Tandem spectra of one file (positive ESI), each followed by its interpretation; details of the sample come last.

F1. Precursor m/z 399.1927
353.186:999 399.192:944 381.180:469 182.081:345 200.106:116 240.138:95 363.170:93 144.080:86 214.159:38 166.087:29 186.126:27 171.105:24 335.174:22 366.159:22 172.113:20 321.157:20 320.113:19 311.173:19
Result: Fragments: 381.180 C22H25N2O4+, 353.186 C21H25N2O3+. C22H27N2O5+; most likely C22H26N2O5 as [M+H]+. No structure assigned. It comes off at 3.9 min.

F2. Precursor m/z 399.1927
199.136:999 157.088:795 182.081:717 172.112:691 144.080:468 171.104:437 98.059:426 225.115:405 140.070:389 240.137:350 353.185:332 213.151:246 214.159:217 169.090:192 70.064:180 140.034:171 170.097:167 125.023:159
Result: Main product ions: 182.081 C9H12NO3+, 172.112 C12H14N+. C22H27N2O5+; most likely C22H26N2O5 as [M+H]+. No structure assigned. It comes off at 3.9 min.

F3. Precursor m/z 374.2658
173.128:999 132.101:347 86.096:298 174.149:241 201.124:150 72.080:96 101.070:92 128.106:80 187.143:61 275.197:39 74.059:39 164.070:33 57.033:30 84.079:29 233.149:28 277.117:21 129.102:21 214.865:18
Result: C18H36N3O5+; most likely C18H35N3O5 as [M+H]+. No structure assigned. Likely class: Polypeptides. It comes off at 3.9 min.

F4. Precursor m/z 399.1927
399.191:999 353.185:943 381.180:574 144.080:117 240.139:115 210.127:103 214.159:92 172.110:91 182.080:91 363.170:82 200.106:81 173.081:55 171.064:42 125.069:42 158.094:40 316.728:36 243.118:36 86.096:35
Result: C22H27N2O5+; most likely C22H26N2O5 as [M+H]+. No structure assigned. It comes off at 4.0 min.

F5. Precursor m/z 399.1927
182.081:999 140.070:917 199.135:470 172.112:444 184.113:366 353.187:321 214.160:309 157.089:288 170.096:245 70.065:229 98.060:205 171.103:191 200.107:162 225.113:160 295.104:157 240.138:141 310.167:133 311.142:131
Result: C22H27N2O5+; most likely C22H26N2O5 as [M+H]+. No structure assigned. It comes off at 4.0 min.

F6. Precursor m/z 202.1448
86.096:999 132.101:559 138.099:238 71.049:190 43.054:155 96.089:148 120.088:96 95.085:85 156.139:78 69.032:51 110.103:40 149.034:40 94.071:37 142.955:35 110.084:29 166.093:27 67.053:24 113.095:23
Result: Assigned ions: 156.139 C9H18NO+, 132.101 C6H14NO2+, 95.085 C7H11+, 86.096 C5H12N+, 71.049 C4H7O+, 43.054 C3H7+. C10H20NO3+; most likely C10H19NO3 as [M+H]+. No structure assigned. Likely class: Carboxylic acids and derivatives. It comes off at 4.0 min.

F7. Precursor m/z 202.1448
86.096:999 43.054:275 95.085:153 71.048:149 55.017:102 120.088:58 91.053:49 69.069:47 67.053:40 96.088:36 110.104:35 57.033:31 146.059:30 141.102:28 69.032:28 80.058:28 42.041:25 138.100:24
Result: C10H20NO3+; most likely C10H19NO3 as [M+H]+. No structure assigned. It comes off at 4.0 min.
Structure candidates for C10H19NO3 [M+H]+, most likely first: C4:0 N-Acyl Leucine, CCCC(=O)NC(CC(C)C)C(=O)O, p=0.38; 2-(butanoylamino)hexanoic acid, CCCCC(NC(=O)CCC)C(=O)O, p=0.09; something else, p=0.53

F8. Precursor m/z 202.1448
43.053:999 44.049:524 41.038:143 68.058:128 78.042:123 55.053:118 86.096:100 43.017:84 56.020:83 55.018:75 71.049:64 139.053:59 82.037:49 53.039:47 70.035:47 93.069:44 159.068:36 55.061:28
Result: Fragment formulas: 86.096 C5H12N+, 55.053 C4H7+, 44.049 C2H6N+, 43.053 C3H7+, 43.017 C2H3O+, 41.038 C3H5+. C10H20NO3+; most likely C10H19NO3 as [M+H]+. No structure assigned. Likely class: Carboxylic acids and derivatives. It comes off at 4.0 min.
Structure candidates for C10H19NO3 [M+H]+, most likely first: 4-methyl-2-(2-methylpropanoylamino)pentanoic acid, CC(C)CC(NC(=O)C(C)C)C(=O)O (in silico), p=0.14; something else, p=0.86

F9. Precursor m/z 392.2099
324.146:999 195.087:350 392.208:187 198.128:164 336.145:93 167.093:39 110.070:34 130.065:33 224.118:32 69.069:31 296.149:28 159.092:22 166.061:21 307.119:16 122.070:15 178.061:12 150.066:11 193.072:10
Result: Neutral formula C22H25N5O2 ([M+H]+); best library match Roquefortine D, SMILES C=CC(C)(C)C12CC3C(=O)NC(Cc4cnc[nH]4)C(=O)N3C1Nc1ccccc12. Class: Indoles and derivatives. It comes off at 4.0 min.

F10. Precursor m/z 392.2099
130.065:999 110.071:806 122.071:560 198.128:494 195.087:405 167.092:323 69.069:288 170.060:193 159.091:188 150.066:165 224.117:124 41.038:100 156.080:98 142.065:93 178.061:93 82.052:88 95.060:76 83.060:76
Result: [M+H]+, C22H25N5O2, C=CC(C)(C)C12CC3C(=O)NC(Cc4cnc[nH]4)C(=O)N3C1Nc1ccccc12, Roquefortine D [level 2] Stereochemistry is not determined. It comes off at 4.0 min.

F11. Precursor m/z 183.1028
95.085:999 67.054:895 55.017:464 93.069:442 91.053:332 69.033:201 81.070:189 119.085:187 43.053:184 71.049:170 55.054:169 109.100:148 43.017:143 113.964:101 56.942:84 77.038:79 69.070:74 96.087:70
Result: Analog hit: Azelaic acid | O=C(O)CCCCCCCC(=O)O | [M+H-H2O]+ | delta +12.0000 | +C. Ion formula C10H15O3+. The link is tentative. It comes off at 4.0 min.

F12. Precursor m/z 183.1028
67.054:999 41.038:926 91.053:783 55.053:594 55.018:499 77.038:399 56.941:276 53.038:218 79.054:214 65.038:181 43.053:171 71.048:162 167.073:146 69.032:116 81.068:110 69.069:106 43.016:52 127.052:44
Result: C10H15O3+; most likely C10H14O3 as [M+H]+. No structure assigned. It comes off at 4.0 min.

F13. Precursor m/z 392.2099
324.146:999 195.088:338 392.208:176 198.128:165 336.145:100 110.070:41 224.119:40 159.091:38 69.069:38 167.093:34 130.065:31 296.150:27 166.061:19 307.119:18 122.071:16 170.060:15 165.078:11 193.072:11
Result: Putatively Roquefortine D (C22H25N5O2, [M+H]+): C=CC(C)(C)C12CC3C(=O)NC(Cc4cnc[nH]4)C(=O)N3C1Nc1ccccc12. It comes off at 4.0 min.

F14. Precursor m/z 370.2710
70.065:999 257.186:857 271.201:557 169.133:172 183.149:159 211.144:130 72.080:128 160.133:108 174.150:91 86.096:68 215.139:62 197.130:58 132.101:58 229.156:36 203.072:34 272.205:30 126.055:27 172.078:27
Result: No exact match. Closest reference: diprotin A, CCC(C)C(N)C(=O)N1CCCC1C(=O)NC(C(=O)O)C(C)CC ([M+H]+ 342.2387), shifted by +28.0313 (+C2H4). That gives C19H35N3O4 ([M+H]+). The scaffold is a hypothesis. It comes off at 4.0 min.

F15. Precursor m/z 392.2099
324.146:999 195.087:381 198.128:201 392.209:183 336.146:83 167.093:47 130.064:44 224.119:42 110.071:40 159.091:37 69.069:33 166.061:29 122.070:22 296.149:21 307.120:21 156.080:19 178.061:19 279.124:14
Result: Level 2: Roquefortine D | C22H25N5O2 | [M+H]+ | C=CC(C)(C)C12CC3C(=O)NC(Cc4cnc[nH]4)C(=O)N3C1Nc1ccccc12 A positional isomer or stereoisomer could give the same spectrum. It comes off at 4.1 min.

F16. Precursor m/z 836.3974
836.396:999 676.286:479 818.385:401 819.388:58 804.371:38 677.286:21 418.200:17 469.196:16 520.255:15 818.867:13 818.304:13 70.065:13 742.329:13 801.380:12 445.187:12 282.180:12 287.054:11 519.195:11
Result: Not annotated. It comes off at 4.1 min.

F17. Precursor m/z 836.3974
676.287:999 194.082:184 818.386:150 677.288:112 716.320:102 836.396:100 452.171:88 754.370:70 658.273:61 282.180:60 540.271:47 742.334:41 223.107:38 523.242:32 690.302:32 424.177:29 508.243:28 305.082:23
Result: Not annotated. It comes off at 4.1 min.

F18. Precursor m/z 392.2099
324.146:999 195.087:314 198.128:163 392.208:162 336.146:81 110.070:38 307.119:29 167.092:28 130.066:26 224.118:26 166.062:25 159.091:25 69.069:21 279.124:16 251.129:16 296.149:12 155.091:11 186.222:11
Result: Diagnostic: 110.070 histidine immonium. [M+H]+, C22H25N5O2, C=CC(C)(C)C12CC3C(=O)NC(Cc4cnc[nH]4)C(=O)N3C1Nc1ccccc12, Roquefortine D [level 2] No standard was run, so an isomer is possible. It comes off at 4.1 min.

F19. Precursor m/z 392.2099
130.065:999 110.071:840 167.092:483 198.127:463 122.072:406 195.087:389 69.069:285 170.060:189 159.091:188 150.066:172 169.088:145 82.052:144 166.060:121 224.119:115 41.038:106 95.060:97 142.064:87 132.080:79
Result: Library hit: Roquefortine D; C22H25N5O2; [M+H]+; C=CC(C)(C)C12CC3C(=O)NC(Cc4cnc[nH]4)C(=O)N3C1Nc1ccccc12. It comes off at 4.1 min.

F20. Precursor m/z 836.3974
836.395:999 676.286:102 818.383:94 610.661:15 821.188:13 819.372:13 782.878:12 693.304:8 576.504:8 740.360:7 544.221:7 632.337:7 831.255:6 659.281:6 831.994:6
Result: No annotation. It comes off at 4.1 min.

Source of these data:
Listed for the study as a whole: Aspergillus parvulus, Aspergillus christenseniae, Talaromyces islandicus, Penicillium cf. griseofulvum
Acquired on: 6545 Q-TOF LC/MS
Data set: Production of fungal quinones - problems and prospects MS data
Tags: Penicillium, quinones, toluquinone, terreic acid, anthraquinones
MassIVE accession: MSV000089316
